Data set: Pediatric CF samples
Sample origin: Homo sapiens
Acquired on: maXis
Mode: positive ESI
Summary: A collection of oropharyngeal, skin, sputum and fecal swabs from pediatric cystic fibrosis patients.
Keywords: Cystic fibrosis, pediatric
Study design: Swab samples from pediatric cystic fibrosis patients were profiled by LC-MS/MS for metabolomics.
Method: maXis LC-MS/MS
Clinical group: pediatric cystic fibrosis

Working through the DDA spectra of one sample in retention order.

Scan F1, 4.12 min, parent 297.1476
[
181.063 56
190.077 43 (C15H10+•)
191.083 88
194.072 81 (C14H10O+•)
195.078 87
199.075 43 (C13H11O2+)
211.074 100 (C14H11O2+)
219.080 98 (C16H11O+)
223.074 97 (C15H11O2+)
237.090 96 (C16H13O2+)
]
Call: Ion formula probably C19H21O3+. (p = 0.79)

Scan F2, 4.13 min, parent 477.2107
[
199.076 29
211.073 41
213.090 18 (C14H13O2+)
223.076 50
237.089 57 (C16H13O2+)
251.108 23
261.128 23 (C19H17O+)
279.137 100 (C19H19O2+)
280.140 16
297.148 76 (C19H21O3+)
]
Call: Ion C25H33O9+, likely [M+H]+ of C25H32O9; structure open. (p = 0.97)

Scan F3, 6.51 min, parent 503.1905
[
105.034 19 (C7H5O+)
149.059 100 (C9H9O2+)
150.063 12
163.074 2
193.086 4 (C11H13O3+)
337.125 2
]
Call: The ion is C26H31O10+. (p = 0.99)

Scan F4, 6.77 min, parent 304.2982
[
91.053 100 (C7H7+)
105.031 9
105.066 10
119.081 8
121.100 9 (C9H13+)
149.058 13
212.236 62 (C14H30N+)
213.238 17
215.016 15
277.180 8
]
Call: The ion is C21H38N+. Likely class: Benzene and substituted derivatives. (p = 0.99)

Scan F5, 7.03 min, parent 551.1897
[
105.034 14 (C7H5O+)
121.065 2
149.059 100 (C9H9O2+)
150.063 11
193.086 5 (C11H13O3+)
333.093 3
]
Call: The ion is C30H31O10+. Likely class: Benzene and substituted derivatives. (p = 0.99)

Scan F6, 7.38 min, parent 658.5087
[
89.060 26 (C4H9O2+)
133.085 100 (C6H13O3+)
134.090 12
177.112 62 (C8H17O4+)
221.138 28 (C10H21O5+)
315.288 15 (C19H39O3+)
365.134 44
459.278 24 (C20H43O11+)
641.484 23 (C33H69O11+)
658.508 43 (C33H72NO11+ precursor)
]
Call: Ion C33H72NO11+, likely [M+NH4]+ of C33H68O11; structure open. Likely class: Organooxygen compounds. (p = 0.91).
Chance of each structure for C33H68O11 [M+NH4]+: C13-Alcohol-10-ethoxylate, CCCCCCCCCCCCCOCCOCCOCCOCCOCCOCCOCCOCCOCCOCCO, p=0.18; CC(C)CCCCCCCCCCOCCOCCOCCOCCOCCOCCOCCOCCOCCOCCO, p=0.07; not listed, p=0.75

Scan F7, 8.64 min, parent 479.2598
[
107.083 15
127.038 16 (C6H7O3+)
135.112 15
145.103 17
147.116 19 (C11H15+)
153.023 23
199.024 100 (C8H7O6+)
367.142 17
423.193 35
479.259 84 (C24H40NaO8+ precursor)
]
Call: The ion is C24H40NaO8+. (p = 0.94)

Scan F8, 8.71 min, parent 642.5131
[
89.059 39 (C4H9O2+)
133.086 100 (C6H13O3+)
177.111 46 (C8H17O4+)
211.239 16
325.197 40
337.102 30
338.108 16
625.487 20 (C33H69O10+)
640.428 29
640.930 20
]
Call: Ion C33H72NO10+, likely [M+NH4]+ of C33H68O10; structure open. (p = 0.93).
Chance of each structure for C33H68O10 [M+NH4]+: CCCCCCCCCCCCCCCOCCOCCOCCOCCOCCOCCOCCOCCOCCO, p=0.38; not listed, p=0.62

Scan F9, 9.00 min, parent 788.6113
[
133.084 15
177.110 7
184.072 100 (C5H15NO4P+)
185.075 11
365.136 8
551.318 31
605.543 7
771.583 7
785.371 7
788.602 9
]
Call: Level 3: PC 36:1 | C44H86NO8P | [M+H]+.

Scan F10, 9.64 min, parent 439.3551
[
109.101 10 (C8H13+)
137.133 10 (C10H17+)
149.096 23 (C10H13O+)
173.134 12
177.128 10 (C12H17O+)
189.163 10 (C14H21+)
233.154 11 (C15H21O2+)
233.189 9 (C16H25O+)
287.238 10 (C20H31O+)
439.355 100 (C30H47O2+ precursor)
]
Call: The ion is C30H47O2+. (p = 1.00)

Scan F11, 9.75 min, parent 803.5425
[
244.183 5
273.024 5
283.259 7
301.142 12
365.106 4
413.266 100
414.269 28
489.353 5 (C28H50NaO5+)
800.610 5
801.514 5
]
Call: The ion is C48H76NaO8+. (p = 0.96)

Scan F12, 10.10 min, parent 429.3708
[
95.086 24 (C7H11+)
105.070 14 (C8H9+)
109.101 23 (C8H13+)
121.098 16
145.100 22 (C11H13+)
157.102 21 (C12H13+)
159.116 19 (C12H15+)
175.112 34 (C12H15O+)
411.360 37 (C29H47O+)
429.372 100 (C29H49O2+ precursor)
]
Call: Ion C29H49O2+, likely [M+H]+ of C29H48O2; structure open. Likely class: Steroids and steroid derivatives. (p = 0.92).
Chance of each structure for C29H48O2 [M+H]+: CCC(CCC(C)C1CCC2C3C(=O)C=C4CC(O)CCC4(C)C3CCC12C)C(C)C, p=0.26; CC(C)CCCC(C)C1CCC2(C)C3=C(CCC12C)C1(C)CCC(O)C(C)C1CC3=O, p=0.06; CC(C)CCCC(C)C1CCC2C3C(=O)C=C4C(C)(C)C(O)CCC4(C)C3CCC12C, p=0.05; CCC(CCC(C)C1CCC2C3=CCC4CC(O)CCC4(C)C3C(=O)CC21C)C(C)C, p=0.03; not listed, p=0.60
